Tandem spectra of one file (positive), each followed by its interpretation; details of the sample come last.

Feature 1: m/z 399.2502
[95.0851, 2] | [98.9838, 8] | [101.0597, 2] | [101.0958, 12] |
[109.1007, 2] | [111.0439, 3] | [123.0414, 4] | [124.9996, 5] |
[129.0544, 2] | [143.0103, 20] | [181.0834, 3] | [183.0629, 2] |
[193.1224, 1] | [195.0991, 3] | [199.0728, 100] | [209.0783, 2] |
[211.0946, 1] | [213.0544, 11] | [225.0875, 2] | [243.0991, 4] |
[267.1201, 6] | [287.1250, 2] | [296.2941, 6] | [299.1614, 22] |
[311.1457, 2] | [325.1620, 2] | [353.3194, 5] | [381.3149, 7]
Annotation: [M+H]+ of C18H39O7P. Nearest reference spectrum Tri(butoxyethyl)phosphate, CCCCOCCOP(=O)(OCCOCCCC)OCCOCCCC; the fit is partial, so an isomer is as likely. Elutes at 1854 s.
Annotated peaks: m/z 299.1614 C12H28O6P+ loss of C6H12O; m/z 243.0991 C8H20O6P+ loss of C10H20O; m/z 225.0875 C8H18O5P+ loss of C10H22O2; m/z 199.0728 C6H16O5P+; m/z 143.0103 C2H8O5P+; m/z 124.9996 C2H6O4P+; m/z 101.0958 C6H13O+; m/z 98.9838 H4O4P+

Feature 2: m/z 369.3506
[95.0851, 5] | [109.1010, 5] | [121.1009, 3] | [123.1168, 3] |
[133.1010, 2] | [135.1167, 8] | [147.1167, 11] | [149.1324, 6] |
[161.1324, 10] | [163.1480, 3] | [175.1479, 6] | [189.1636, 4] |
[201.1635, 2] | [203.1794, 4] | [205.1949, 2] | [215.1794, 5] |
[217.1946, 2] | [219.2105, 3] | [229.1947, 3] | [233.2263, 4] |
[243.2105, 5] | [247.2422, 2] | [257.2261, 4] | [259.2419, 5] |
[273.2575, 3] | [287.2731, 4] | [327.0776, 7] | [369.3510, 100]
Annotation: Ion formula C27H45+; adduct and structure open. Class: Steroids and steroid derivatives. (p = 1.00). Elutes at 1804 s.
Annotated peaks: m/z 369.3510 C27H45+ (precursor); m/z 287.2731 C21H35+ loss of C6H10; m/z 273.2575 C20H33+ loss of C7H12; m/z 259.2419 C19H31+ loss of C8H14; m/z 257.2261 C19H29+ loss of C8H16; m/z 247.2422 C18H31+ loss of C9H14; m/z 243.2105 C18H27+ loss of C9H18; m/z 233.2263 C17H29+ loss of C10H16; m/z 229.1947 C17H25+ loss of C10H20; m/z 219.2105 C16H27+ loss of C11H18; m/z 217.1946 C16H25+ loss of C11H20; m/z 215.1794 C16H23+ loss of C11H22; m/z 205.1949 C15H25+ loss of C12H20; m/z 203.1794 C15H23+ loss of C12H22; m/z 201.1635 C15H21+ loss of C12H24; m/z 189.1636 C14H21+ loss of C13H24; m/z 175.1479 C13H19+ loss of C14H26; m/z 163.1480 C12H19+; m/z 161.1324 C12H17+; m/z 149.1324 C11H17+; m/z 147.1167 C11H15+; m/z 135.1167 C10H15+; m/z 133.1010 C10H13+; m/z 123.1168 C9H15+; m/z 121.1009 C9H13+; m/z 109.1010 C8H13+; m/z 95.0851 C7H11+

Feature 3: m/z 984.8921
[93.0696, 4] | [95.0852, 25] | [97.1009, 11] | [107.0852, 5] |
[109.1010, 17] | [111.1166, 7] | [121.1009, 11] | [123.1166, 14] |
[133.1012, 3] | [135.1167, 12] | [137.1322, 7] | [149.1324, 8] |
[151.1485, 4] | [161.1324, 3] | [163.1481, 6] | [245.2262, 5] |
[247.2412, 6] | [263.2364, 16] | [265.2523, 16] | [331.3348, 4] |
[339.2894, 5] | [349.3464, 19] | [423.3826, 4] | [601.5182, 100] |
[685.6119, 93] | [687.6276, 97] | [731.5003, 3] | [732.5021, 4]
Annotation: triacylglycerol; TG 60:4; C63H114O6; [M+NH4]+. Only the total of carbons and double bonds is known. Elutes at 1772 s.
Annotated peaks: m/z 687.6276 C45H83O4+; m/z 685.6119 C45H81O4+; m/z 601.5182 C39H69O4+; m/z 349.3464 C24H45O+; m/z 339.2894 C21H39O3+; m/z 331.3348 C24H43+; m/z 265.2523 C18H33O+; m/z 263.2364 C18H31O+; m/z 247.2412 C18H31+; m/z 245.2262 C18H29+; m/z 163.1481 C12H19+; m/z 151.1485 C11H19+; m/z 149.1324 C11H17+; m/z 137.1322 C10H17+; m/z 135.1167 C10H15+; m/z 123.1166 C9H15+; m/z 121.1009 C9H13+; m/z 111.1166 C8H15+; m/z 109.1010 C8H13+; m/z 107.0852 C8H11+; m/z 97.1009 C7H13+; m/z 95.0852 C7H11+; m/z 93.0696 C7H9+

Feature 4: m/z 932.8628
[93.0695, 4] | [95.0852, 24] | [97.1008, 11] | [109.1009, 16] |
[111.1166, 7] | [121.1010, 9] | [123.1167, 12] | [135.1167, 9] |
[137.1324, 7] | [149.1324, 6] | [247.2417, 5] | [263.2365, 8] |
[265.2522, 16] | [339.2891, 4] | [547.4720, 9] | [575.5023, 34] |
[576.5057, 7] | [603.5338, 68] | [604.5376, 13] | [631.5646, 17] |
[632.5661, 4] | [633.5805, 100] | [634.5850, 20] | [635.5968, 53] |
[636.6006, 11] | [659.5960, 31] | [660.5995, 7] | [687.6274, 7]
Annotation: [M+NH4]+ of TG 56:2, C59H110O6 (rule-based lipid annotation). Elutes at 1777 s.
Annotated peaks: m/z 687.6274 C45H83O4+; m/z 659.5960 C43H79O4+; m/z 635.5968 C41H79O4+; m/z 633.5805 C41H77O4+; m/z 631.5646 C41H75O4+; m/z 603.5338 C39H71O4+; m/z 575.5023 C37H67O4+; m/z 547.4720 C35H63O4+; m/z 265.2522 C18H33O+; m/z 263.2365 C18H31O+; m/z 247.2417 C18H31+; m/z 149.1324 C11H17+; m/z 137.1324 C10H17+; m/z 135.1167 C10H15+; m/z 123.1167 C9H15+; m/z 121.1010 C9H13+; m/z 111.1166 C8H15+; m/z 109.1009 C8H13+; m/z 97.1008 C7H13+; m/z 95.0852 C7H11+

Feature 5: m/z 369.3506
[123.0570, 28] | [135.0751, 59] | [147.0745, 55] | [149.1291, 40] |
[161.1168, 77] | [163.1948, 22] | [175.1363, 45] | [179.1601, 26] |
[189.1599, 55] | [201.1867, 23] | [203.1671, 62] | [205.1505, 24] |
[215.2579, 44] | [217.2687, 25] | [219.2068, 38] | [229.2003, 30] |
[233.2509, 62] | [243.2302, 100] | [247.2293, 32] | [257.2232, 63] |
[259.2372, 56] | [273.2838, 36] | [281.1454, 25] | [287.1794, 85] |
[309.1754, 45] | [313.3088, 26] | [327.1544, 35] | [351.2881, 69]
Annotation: Unassigned. Elutes at 1805 s.

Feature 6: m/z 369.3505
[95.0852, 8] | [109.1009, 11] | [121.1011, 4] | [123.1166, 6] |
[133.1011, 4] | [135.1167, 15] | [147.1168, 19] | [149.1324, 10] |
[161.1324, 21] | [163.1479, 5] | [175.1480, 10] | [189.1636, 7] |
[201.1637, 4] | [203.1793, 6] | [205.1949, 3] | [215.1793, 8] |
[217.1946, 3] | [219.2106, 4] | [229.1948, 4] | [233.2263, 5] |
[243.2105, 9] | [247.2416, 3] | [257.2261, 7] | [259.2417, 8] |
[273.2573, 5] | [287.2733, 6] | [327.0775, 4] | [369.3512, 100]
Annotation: Ion formula C27H45+; adduct and structure open. (p = 1.00). Elutes at 1778 s.
Annotated peaks: m/z 369.3512 C27H45+ (precursor); m/z 287.2733 C21H35+ loss of C6H10; m/z 273.2573 C20H33+ loss of C7H12; m/z 259.2417 C19H31+ loss of C8H14; m/z 257.2261 C19H29+ loss of C8H16; m/z 247.2416 C18H31+ loss of C9H14; m/z 243.2105 C18H27+ loss of C9H18; m/z 233.2263 C17H29+ loss of C10H16; m/z 229.1948 C17H25+ loss of C10H20; m/z 219.2106 C16H27+ loss of C11H18; m/z 217.1946 C16H25+ loss of C11H20; m/z 215.1793 C16H23+ loss of C11H22; m/z 205.1949 C15H25+ loss of C12H20; m/z 203.1793 C15H23+ loss of C12H22; m/z 201.1637 C15H21+ loss of C12H24; m/z 189.1636 C14H21+ loss of C13H24; m/z 175.1480 C13H19+ loss of C14H26; m/z 163.1479 C12H19+; m/z 161.1324 C12H17+; m/z 149.1324 C11H17+; m/z 147.1168 C11H15+; m/z 135.1167 C10H15+; m/z 133.1011 C10H13+; m/z 123.1166 C9H15+; m/z 121.1011 C9H13+; m/z 109.1009 C8H13+; m/z 95.0852 C7H11+

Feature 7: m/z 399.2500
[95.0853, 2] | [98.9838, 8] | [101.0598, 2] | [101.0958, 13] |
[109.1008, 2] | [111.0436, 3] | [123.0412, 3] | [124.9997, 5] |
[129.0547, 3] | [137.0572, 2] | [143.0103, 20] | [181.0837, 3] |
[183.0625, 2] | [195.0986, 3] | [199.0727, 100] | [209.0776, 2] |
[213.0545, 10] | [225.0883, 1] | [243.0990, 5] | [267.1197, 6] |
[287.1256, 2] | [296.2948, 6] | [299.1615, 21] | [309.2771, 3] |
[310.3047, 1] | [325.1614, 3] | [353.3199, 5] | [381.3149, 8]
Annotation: C18H39O7P, [M+H]+: Tri(butoxyethyl)phosphate or an isomer (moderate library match). CCCCOCCOP(=O)(OCCOCCCC)OCCOCCCC. Elutes at 1801 s.
Annotated peaks: m/z 299.1615 C12H28O6P+ loss of C6H12O; m/z 243.0990 C8H20O6P+ loss of C10H20O; m/z 225.0883 C8H18O5P+ loss of C10H22O2; m/z 199.0727 C6H16O5P+; m/z 143.0103 C2H8O5P+; m/z 124.9997 C2H6O4P+; m/z 101.0958 C6H13O+; m/z 98.9838 H4O4P+

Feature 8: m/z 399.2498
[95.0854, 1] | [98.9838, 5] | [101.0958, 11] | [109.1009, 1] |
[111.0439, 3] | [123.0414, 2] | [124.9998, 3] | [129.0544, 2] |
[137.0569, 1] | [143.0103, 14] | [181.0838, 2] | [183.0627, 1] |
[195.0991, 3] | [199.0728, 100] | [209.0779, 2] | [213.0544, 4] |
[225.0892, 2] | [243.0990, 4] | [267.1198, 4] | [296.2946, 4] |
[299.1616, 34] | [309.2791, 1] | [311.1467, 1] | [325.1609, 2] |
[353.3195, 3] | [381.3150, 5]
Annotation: C18H39O7P, [M+H]+: Tri(butoxyethyl)phosphate or an isomer (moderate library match). CCCCOCCOP(=O)(OCCOCCCC)OCCOCCCC. Elutes at 1813 s.
Annotated peaks: m/z 299.1616 C12H28O6P+ loss of C6H12O; m/z 243.0990 C8H20O6P+ loss of C10H20O; m/z 199.0728 C6H16O5P+; m/z 143.0103 C2H8O5P+; m/z 124.9998 C2H6O4P+; m/z 101.0958 C6H13O+; m/z 98.9838 H4O4P+

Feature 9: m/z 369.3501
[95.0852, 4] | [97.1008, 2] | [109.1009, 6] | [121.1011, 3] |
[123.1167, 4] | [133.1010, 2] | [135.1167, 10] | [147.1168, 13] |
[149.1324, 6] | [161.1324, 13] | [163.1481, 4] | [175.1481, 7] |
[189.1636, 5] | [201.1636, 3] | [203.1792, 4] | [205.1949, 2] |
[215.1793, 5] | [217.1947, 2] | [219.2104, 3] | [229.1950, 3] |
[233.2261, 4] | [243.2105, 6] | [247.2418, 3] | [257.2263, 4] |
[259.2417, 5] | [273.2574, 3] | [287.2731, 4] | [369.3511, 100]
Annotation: Ion formula C27H45+; adduct and structure open. Class: Steroids and steroid derivatives. (p = 1.00). Elutes at 1757 s.
Annotated peaks: m/z 369.3511 C27H45+ (precursor); m/z 287.2731 C21H35+ loss of C6H10; m/z 273.2574 C20H33+ loss of C7H12; m/z 259.2417 C19H31+ loss of C8H14; m/z 257.2263 C19H29+ loss of C8H16; m/z 247.2418 C18H31+ loss of C9H14; m/z 243.2105 C18H27+ loss of C9H18; m/z 233.2261 C17H29+ loss of C10H16; m/z 229.1950 C17H25+ loss of C10H20; m/z 219.2104 C16H27+ loss of C11H18; m/z 217.1947 C16H25+ loss of C11H20; m/z 215.1793 C16H23+ loss of C11H22; m/z 205.1949 C15H25+ loss of C12H20; m/z 203.1792 C15H23+ loss of C12H22; m/z 201.1636 C15H21+ loss of C12H24; m/z 189.1636 C14H21+ loss of C13H24; m/z 175.1481 C13H19+ loss of C14H26; m/z 163.1481 C12H19+; m/z 161.1324 C12H17+; m/z 149.1324 C11H17+; m/z 147.1168 C11H15+; m/z 135.1167 C10H15+; m/z 133.1010 C10H13+; m/z 123.1167 C9H15+; m/z 121.1011 C9H13+; m/z 109.1009 C8H13+; m/z 97.1008 C7H13+; m/z 95.0852 C7H11+

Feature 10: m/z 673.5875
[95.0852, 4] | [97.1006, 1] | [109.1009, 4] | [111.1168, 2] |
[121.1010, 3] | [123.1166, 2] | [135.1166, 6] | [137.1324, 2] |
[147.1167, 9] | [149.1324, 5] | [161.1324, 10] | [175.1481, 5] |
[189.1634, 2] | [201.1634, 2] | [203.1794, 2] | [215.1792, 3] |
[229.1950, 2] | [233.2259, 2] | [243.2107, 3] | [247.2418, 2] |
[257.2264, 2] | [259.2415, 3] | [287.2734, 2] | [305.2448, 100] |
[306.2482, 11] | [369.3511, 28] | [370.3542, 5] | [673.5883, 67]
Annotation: Likely formula C45H78O2 ([M+Na]+, ion C45H78NaO2+). (p = 0.97). Elutes at 1757 s.
Annotated peaks: m/z 673.5883 C45H78NaO2+ (precursor); m/z 369.3511 C27H45+; m/z 305.2448 C18H34NaO2+; m/z 175.1481 C13H19+; m/z 161.1324 C12H17+; m/z 149.1324 C11H17+; m/z 147.1167 C11H15+; m/z 135.1166 C10H15+; m/z 109.1009 C8H13+

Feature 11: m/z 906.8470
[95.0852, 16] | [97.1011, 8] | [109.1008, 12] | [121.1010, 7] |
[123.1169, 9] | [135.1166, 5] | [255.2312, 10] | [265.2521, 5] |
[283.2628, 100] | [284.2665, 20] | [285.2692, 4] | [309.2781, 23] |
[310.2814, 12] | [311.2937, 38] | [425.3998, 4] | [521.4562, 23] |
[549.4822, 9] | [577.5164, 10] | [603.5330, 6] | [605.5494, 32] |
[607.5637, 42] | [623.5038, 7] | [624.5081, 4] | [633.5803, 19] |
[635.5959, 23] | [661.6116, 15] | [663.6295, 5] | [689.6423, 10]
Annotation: [M+NH4]+ of TG 54:1, C57H108O6 (rule-based lipid annotation). Elutes at 1784 s.
Annotated peaks: m/z 689.6423 C45H85O4+; m/z 663.6295 C43H83O4+; m/z 661.6116 C43H81O4+; m/z 635.5959 C41H79O4+; m/z 633.5803 C41H77O4+; m/z 607.5637 C39H75O4+; m/z 605.5494 C39H73O4+; m/z 577.5164 C37H69O4+; m/z 521.4562 C33H61O4+; m/z 425.3998 C27H53O3+; m/z 311.2937 C20H39O2+; m/z 309.2781 C20H37O2+; m/z 283.2628 C18H35O2+; m/z 265.2521 C18H33O+; m/z 255.2312 C16H31O2+; m/z 135.1166 C10H15+; m/z 123.1169 C9H15+; m/z 121.1010 C9H13+; m/z 109.1008 C8H13+; m/z 97.1011 C7H13+; m/z 95.0852 C7H11+

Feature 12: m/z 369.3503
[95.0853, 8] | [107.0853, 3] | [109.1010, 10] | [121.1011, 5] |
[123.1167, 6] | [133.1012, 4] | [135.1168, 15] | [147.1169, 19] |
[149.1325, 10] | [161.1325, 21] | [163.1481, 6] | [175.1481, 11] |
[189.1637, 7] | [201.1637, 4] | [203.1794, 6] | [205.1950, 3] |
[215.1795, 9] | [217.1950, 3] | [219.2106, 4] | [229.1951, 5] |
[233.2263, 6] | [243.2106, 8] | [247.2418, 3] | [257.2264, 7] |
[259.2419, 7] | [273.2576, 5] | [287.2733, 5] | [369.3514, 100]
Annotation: Ion formula C27H45+; adduct and structure open. (p = 1.00). Elutes at 1820 s.
Annotated peaks: m/z 369.3514 C27H45+ (precursor); m/z 287.2733 C21H35+ loss of C6H10; m/z 273.2576 C20H33+ loss of C7H12; m/z 259.2419 C19H31+ loss of C8H14; m/z 257.2264 C19H29+ loss of C8H16; m/z 247.2418 C18H31+ loss of C9H14; m/z 243.2106 C18H27+ loss of C9H18; m/z 233.2263 C17H29+ loss of C10H16; m/z 229.1951 C17H25+ loss of C10H20; m/z 219.2106 C16H27+ loss of C11H18; m/z 217.1950 C16H25+ loss of C11H20; m/z 215.1795 C16H23+ loss of C11H22; m/z 205.1950 C15H25+ loss of C12H20; m/z 203.1794 C15H23+ loss of C12H22; m/z 201.1637 C15H21+ loss of C12H24; m/z 189.1637 C14H21+ loss of C13H24; m/z 175.1481 C13H19+ loss of C14H26; m/z 163.1481 C12H19+; m/z 161.1325 C12H17+; m/z 149.1325 C11H17+; m/z 147.1169 C11H15+; m/z 135.1168 C10H15+; m/z 133.1012 C10H13+; m/z 123.1167 C9H15+; m/z 121.1011 C9H13+; m/z 109.1010 C8H13+; m/z 107.0853 C8H11+; m/z 95.0853 C7H11+

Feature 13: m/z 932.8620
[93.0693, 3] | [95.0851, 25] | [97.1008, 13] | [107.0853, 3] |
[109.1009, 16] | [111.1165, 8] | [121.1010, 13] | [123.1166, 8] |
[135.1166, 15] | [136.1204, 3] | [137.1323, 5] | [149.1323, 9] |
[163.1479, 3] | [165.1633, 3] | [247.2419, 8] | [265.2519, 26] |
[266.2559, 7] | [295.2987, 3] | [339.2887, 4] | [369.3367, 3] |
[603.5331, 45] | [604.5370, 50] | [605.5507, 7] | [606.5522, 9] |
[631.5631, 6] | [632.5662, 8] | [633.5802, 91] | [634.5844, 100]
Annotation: triacylglycerol; TG 56:2; C59H110O6; [M+NH4]+. Elutes at 1769 s.
Annotated peaks: m/z 633.5802 C41H77O4+; m/z 631.5631 C41H75O4+; m/z 605.5507 C39H73O4+; m/z 603.5331 C39H71O4+; m/z 339.2887 C21H39O3+; m/z 265.2519 C18H33O+; m/z 247.2419 C18H31+; m/z 149.1323 C11H17+; m/z 137.1323 C10H17+; m/z 135.1166 C10H15+; m/z 123.1166 C9H15+; m/z 121.1010 C9H13+; m/z 111.1165 C8H15+; m/z 109.1009 C8H13+; m/z 97.1008 C7H13+; m/z 95.0851 C7H11+

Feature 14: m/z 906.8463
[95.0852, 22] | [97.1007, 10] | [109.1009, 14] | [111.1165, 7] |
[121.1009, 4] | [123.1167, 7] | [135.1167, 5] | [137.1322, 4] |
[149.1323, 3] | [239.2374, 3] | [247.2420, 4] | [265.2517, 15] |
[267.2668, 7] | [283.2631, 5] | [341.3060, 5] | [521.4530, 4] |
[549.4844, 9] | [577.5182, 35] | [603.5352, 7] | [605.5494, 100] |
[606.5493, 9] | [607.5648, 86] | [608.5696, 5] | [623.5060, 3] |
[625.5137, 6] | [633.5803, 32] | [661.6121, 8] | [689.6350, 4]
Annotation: [M+NH4]+ of TG 54:1, C57H108O6 (rule-based lipid annotation). Elutes at 1770 s.
Annotated peaks: m/z 661.6121 C43H81O4+; m/z 633.5803 C41H77O4+; m/z 607.5648 C39H75O4+; m/z 605.5494 C39H73O4+; m/z 577.5182 C37H69O4+; m/z 283.2631 C18H35O2+; m/z 267.2668 C18H35O+; m/z 265.2517 C18H33O+; m/z 247.2420 C18H31+; m/z 137.1322 C10H17+; m/z 135.1167 C10H15+; m/z 123.1167 C9H15+; m/z 111.1165 C8H15+; m/z 109.1009 C8H13+; m/z 97.1007 C7H13+; m/z 95.0852 C7H11+

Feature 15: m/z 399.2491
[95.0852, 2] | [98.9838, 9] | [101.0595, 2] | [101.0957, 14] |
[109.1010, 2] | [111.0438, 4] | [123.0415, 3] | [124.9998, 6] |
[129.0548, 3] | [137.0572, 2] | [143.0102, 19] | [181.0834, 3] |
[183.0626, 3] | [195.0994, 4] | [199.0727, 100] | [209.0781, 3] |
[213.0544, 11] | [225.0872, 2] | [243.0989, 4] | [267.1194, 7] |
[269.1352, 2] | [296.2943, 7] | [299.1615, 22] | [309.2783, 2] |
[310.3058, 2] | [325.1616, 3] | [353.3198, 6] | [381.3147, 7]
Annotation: Tentative: Tri(butoxyethyl)phosphate (C18H39O7P, [M+H]+), CCCCOCCOP(=O)(OCCOCCCC)OCCOCCCC, or a close isomer. Elutes at 1835 s.
Annotated peaks: m/z 299.1615 C12H28O6P+ loss of C6H12O; m/z 243.0989 C8H20O6P+ loss of C10H20O; m/z 199.0727 C6H16O5P+; m/z 143.0102 C2H8O5P+; m/z 124.9998 C2H6O4P+; m/z 101.0957 C6H13O+; m/z 98.9838 H4O4P+

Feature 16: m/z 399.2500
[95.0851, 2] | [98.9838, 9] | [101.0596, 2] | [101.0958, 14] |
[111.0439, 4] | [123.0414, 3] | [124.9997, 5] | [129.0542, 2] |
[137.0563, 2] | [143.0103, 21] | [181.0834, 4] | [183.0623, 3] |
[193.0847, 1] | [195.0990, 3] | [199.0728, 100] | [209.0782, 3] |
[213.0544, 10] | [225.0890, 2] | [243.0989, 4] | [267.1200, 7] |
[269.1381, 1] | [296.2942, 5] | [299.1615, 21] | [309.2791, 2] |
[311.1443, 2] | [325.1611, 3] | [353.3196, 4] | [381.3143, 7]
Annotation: C18H39O7P, [M+H]+: Tri(butoxyethyl)phosphate or an isomer (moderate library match). CCCCOCCOP(=O)(OCCOCCCC)OCCOCCCC. Elutes at 1845 s.
Annotated peaks: m/z 299.1615 C12H28O6P+ loss of C6H12O; m/z 243.0989 C8H20O6P+ loss of C10H20O; m/z 225.0890 C8H18O5P+ loss of C10H22O2; m/z 199.0728 C6H16O5P+; m/z 143.0103 C2H8O5P+; m/z 124.9997 C2H6O4P+; m/z 101.0958 C6H13O+; m/z 98.9838 H4O4P+

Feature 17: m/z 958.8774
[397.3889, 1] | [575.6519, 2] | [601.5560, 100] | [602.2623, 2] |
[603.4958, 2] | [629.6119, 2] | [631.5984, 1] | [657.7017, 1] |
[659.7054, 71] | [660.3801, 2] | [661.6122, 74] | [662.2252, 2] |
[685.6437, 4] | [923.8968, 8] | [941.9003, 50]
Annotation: Ion formula probably C61H116NO6+. Elutes at 1774 s.
Annotated peaks: m/z 661.6122 C43H81O4+; m/z 659.7054 C46H91O+; m/z 601.5560 C40H73O3+

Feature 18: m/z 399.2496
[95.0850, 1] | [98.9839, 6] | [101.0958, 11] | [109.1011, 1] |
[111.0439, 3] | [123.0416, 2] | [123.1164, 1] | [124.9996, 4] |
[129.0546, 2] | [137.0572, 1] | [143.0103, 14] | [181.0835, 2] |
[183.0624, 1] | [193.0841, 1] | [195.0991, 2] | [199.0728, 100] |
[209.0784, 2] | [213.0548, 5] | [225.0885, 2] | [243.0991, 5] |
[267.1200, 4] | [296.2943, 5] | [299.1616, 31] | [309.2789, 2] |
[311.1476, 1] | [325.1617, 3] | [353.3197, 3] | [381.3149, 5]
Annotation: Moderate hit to Tri(butoxyethyl)phosphate, CCCCOCCOP(=O)(OCCOCCCC)OCCOCCCC; C18H39O7P as [M+H]+. The formula is firmer than the structure. Elutes at 1794 s.
Annotated peaks: m/z 299.1616 C12H28O6P+ loss of C6H12O; m/z 243.0991 C8H20O6P+ loss of C10H20O; m/z 225.0885 C8H18O5P+ loss of C10H22O2; m/z 199.0728 C6H16O5P+; m/z 143.0103 C2H8O5P+; m/z 124.9996 C2H6O4P+; m/z 101.0958 C6H13O+; m/z 98.9839 H4O4P+

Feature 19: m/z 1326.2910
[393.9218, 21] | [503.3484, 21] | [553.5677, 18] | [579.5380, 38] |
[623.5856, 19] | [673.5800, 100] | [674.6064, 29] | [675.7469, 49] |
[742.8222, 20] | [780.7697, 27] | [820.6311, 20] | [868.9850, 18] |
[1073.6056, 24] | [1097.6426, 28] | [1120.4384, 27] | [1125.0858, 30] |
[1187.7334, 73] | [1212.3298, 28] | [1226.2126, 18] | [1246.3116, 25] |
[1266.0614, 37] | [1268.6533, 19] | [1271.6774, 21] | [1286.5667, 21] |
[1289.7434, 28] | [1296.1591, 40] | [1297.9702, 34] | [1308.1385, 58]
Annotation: Unknown. Elutes at 1762 s.

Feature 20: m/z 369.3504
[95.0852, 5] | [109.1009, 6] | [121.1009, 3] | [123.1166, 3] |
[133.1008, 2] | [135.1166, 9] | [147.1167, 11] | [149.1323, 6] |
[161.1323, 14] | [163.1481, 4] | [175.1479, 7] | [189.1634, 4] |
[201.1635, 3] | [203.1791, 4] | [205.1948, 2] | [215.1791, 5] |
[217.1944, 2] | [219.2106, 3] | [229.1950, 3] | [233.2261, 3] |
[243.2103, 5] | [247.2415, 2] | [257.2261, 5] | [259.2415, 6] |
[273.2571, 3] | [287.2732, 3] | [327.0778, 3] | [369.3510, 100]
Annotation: Ion formula C27H45+; adduct and structure open. (p = 1.00). Elutes at 1828 s.
Annotated peaks: m/z 369.3510 C27H45+ (precursor); m/z 287.2732 C21H35+ loss of C6H10; m/z 273.2571 C20H33+ loss of C7H12; m/z 259.2415 C19H31+ loss of C8H14; m/z 257.2261 C19H29+ loss of C8H16; m/z 247.2415 C18H31+ loss of C9H14; m/z 243.2103 C18H27+ loss of C9H18; m/z 233.2261 C17H29+ loss of C10H16; m/z 229.1950 C17H25+ loss of C10H20; m/z 219.2106 C16H27+ loss of C11H18; m/z 217.1944 C16H25+ loss of C11H20; m/z 215.1791 C16H23+ loss of C11H22; m/z 205.1948 C15H25+ loss of C12H20; m/z 203.1791 C15H23+ loss of C12H22; m/z 201.1635 C15H21+ loss of C12H24; m/z 189.1634 C14H21+ loss of C13H24; m/z 175.1479 C13H19+ loss of C14H26; m/z 163.1481 C12H19+; m/z 161.1323 C12H17+; m/z 149.1323 C11H17+; m/z 147.1167 C11H15+; m/z 135.1166 C10H15+; m/z 133.1008 C10H13+; m/z 123.1166 C9H15+; m/z 121.1009 C9H13+; m/z 109.1009 C8H13+; m/z 95.0852 C7H11+

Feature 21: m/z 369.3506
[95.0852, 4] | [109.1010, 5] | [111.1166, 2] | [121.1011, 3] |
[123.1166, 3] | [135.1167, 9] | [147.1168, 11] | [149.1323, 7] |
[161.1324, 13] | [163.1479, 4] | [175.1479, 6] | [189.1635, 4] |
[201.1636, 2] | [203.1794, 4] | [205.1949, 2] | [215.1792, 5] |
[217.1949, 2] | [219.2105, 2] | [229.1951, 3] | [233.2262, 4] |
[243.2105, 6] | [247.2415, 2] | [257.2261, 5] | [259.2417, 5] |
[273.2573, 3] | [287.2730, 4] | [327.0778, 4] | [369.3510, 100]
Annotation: Ion formula C27H45+; adduct and structure open. (p = 1.00). Elutes at 1789 s.
Annotated peaks: m/z 369.3510 C27H45+ (precursor); m/z 287.2730 C21H35+ loss of C6H10; m/z 273.2573 C20H33+ loss of C7H12; m/z 259.2417 C19H31+ loss of C8H14; m/z 257.2261 C19H29+ loss of C8H16; m/z 247.2415 C18H31+ loss of C9H14; m/z 243.2105 C18H27+ loss of C9H18; m/z 233.2262 C17H29+ loss of C10H16; m/z 229.1951 C17H25+ loss of C10H20; m/z 219.2105 C16H27+ loss of C11H18; m/z 217.1949 C16H25+ loss of C11H20; m/z 215.1792 C16H23+ loss of C11H22; m/z 205.1949 C15H25+ loss of C12H20; m/z 203.1794 C15H23+ loss of C12H22; m/z 201.1636 C15H21+ loss of C12H24; m/z 189.1635 C14H21+ loss of C13H24; m/z 175.1479 C13H19+ loss of C14H26; m/z 163.1479 C12H19+; m/z 161.1324 C12H17+; m/z 149.1323 C11H17+; m/z 147.1168 C11H15+; m/z 135.1167 C10H15+; m/z 123.1166 C9H15+; m/z 121.1011 C9H13+; m/z 111.1166 C8H15+; m/z 109.1010 C8H13+; m/z 95.0852 C7H11+

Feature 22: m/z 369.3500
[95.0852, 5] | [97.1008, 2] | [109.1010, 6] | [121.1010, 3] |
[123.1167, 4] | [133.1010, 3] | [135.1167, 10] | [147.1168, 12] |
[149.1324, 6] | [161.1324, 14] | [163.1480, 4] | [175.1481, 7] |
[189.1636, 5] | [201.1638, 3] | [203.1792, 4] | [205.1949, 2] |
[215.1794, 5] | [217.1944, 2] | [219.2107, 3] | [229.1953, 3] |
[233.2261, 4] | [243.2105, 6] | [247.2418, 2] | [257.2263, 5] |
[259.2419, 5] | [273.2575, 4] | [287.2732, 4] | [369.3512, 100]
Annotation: Ion formula C27H45+; adduct and structure open. Class: Steroids and steroid derivatives. (p = 1.00). Elutes at 1766 s.
Annotated peaks: m/z 369.3512 C27H45+ (precursor); m/z 287.2732 C21H35+ loss of C6H10; m/z 273.2575 C20H33+ loss of C7H12; m/z 259.2419 C19H31+ loss of C8H14; m/z 257.2263 C19H29+ loss of C8H16; m/z 247.2418 C18H31+ loss of C9H14; m/z 243.2105 C18H27+ loss of C9H18; m/z 233.2261 C17H29+ loss of C10H16; m/z 229.1953 C17H25+ loss of C10H20; m/z 219.2107 C16H27+ loss of C11H18; m/z 217.1944 C16H25+ loss of C11H20; m/z 215.1794 C16H23+ loss of C11H22; m/z 205.1949 C15H25+ loss of C12H20; m/z 203.1792 C15H23+ loss of C12H22; m/z 201.1638 C15H21+ loss of C12H24; m/z 189.1636 C14H21+ loss of C13H24; m/z 175.1481 C13H19+ loss of C14H26; m/z 163.1480 C12H19+; m/z 161.1324 C12H17+; m/z 149.1324 C11H17+; m/z 147.1168 C11H15+; m/z 135.1167 C10H15+; m/z 133.1010 C10H13+; m/z 123.1167 C9H15+; m/z 121.1010 C9H13+; m/z 109.1010 C8H13+; m/z 97.1008 C7H13+; m/z 95.0852 C7H11+

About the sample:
Organism: Homo sapiens
Instrument: LTQ Velos ETD
Study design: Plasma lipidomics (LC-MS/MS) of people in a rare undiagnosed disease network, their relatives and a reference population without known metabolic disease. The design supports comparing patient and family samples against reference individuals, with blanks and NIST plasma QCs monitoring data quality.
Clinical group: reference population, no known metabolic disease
Material: blood plasma
Method: LC-MS/MS lipidomics positive mode
Title: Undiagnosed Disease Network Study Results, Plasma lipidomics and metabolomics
